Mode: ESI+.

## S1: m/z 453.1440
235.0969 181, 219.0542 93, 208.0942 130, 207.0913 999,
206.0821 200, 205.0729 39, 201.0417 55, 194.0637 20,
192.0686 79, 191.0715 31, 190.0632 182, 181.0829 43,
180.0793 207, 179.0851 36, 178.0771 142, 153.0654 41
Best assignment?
Ion formula C22H22ClN6O3+; adduct and structure open. Eluted at 248 s.

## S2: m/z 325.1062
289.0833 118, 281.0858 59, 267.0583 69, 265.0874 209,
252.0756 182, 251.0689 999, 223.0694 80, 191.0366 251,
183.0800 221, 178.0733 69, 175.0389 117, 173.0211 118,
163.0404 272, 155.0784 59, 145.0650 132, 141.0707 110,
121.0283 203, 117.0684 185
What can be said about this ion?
Ion C19H17O5+, likely [M+H]+ of C19H16O5; structure open. Eluted at 266 s.
Possible structures for C19H16O5 [M+H]+ (probability): 0.30 R-10-Hydroxywarfarin, CC(=O)C(O)C(c1ccccc1)c1c(O)c2ccccc2oc1=O; 0.17 methyl 3-(4-hydroxy-2-oxochromen-3-yl)-3-phenylpropanoate, COC(=O)CC(c1ccccc1)c1c(O)c2ccccc2oc1=O; 0.03 4-hydroxy-3-(4-hydroxy-3-oxo-1-phenylbutyl)chromen-2-one, O=C(CO)CC(c1ccccc1)c1c(O)c2ccccc2oc1=O (in silico); 0.50 other
Peaks: 117.0684 = C9H9+; 121.0283 = C7H5O2+; 141.0707 = C11H9+; 145.0650 = C10H9O+; 163.0404 = C9H7O3+; 175.0389 = C10H7O3+; 183.0800 = C13H11O+; 251.0689 = C16H11O3+ (loss of C3H6O2); 265.0874 = C17H13O3+ (loss of C2H4O2); 289.0833 = C19H13O3+ (loss of 2 H2O)

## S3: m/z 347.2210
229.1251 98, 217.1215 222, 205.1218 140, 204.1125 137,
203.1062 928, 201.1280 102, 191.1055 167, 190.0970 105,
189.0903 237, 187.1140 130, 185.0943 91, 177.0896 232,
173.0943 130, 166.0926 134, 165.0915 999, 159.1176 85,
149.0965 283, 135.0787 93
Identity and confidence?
Ion C21H31O4+, likely [M+H]+ of C21H30O4; structure open. Eluted at 295 s.
Possible structures for C21H30O4 [M+H]+ (probability): 0.13 Cc1c(C)c2c(c(C)c1O)C=CC(C)(CCCC(C)CCC(=O)O)O2 (in silico); 0.87 other
Peaks: 135.0787 = C9H11O+; 149.0965 = C10H13O+; 159.1176 = C12H15+; 165.0915 = C10H13O2+; 173.0943 = C12H13O+; 177.0896 = C11H13O2+; 185.0943 = C13H13O+; 187.1140 = C13H15O+; 189.0903 = C12H13O2+; 191.1055 = C12H15O2+; 201.1280 = C14H17O+; 203.1062 = C13H15O2+; 205.1218 = C13H17O2+; 217.1215 = C14H17O2+; 229.1251 = C15H17O2+

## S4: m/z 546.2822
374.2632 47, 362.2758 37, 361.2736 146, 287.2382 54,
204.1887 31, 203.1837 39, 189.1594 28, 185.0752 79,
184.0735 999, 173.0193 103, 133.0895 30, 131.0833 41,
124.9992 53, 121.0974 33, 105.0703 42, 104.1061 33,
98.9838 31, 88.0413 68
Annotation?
Ion C26H45NO9P+, likely [M+H]+ of C26H44NO9P; structure open. Likely class: Glycerophospholipids. Eluted at 371 s.
Peaks: 105.0703 = C8H9+; 124.9992 = C2H6O4P+; 173.0193 = C3H10O6P+; 184.0735 = C5H15NO4P+; 287.2382 = C20H31O+; 361.2736 = C23H37O3+

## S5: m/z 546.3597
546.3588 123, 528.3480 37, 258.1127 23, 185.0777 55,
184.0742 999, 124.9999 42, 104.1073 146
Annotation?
Ion formula C28H53NO7P+; adduct and structure open. Likely class: Glycerophospholipids. Eluted at 393 s.
Peaks: 104.1073 = C5H14NO+; 124.9999 = C2H6O4P+; 546.3588 = precursor

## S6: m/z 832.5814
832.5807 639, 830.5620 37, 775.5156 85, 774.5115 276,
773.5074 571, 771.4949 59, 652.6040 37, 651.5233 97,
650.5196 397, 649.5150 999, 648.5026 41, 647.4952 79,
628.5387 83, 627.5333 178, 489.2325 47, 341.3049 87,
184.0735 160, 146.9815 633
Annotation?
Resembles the [M+Na]+ spectrum of PC 36:4 (m/z 804.5514); the precursor differs by +C2H4. Formula C46H84NO8P, [M+Na]+. The link is tentative. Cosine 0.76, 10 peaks. Eluted at 727 s.
Peaks: 146.9815 = C2H5NaO4P+; 341.3049 = C21H41O3+; 773.5074 = C43H75NaO8P+ (loss of C3H9N); 832.5807 = precursor

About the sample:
Organism or sample type: Homo sapiens
Instrument: maXis
Material: plasma
Study: S aureus infection biomarkers
Accession: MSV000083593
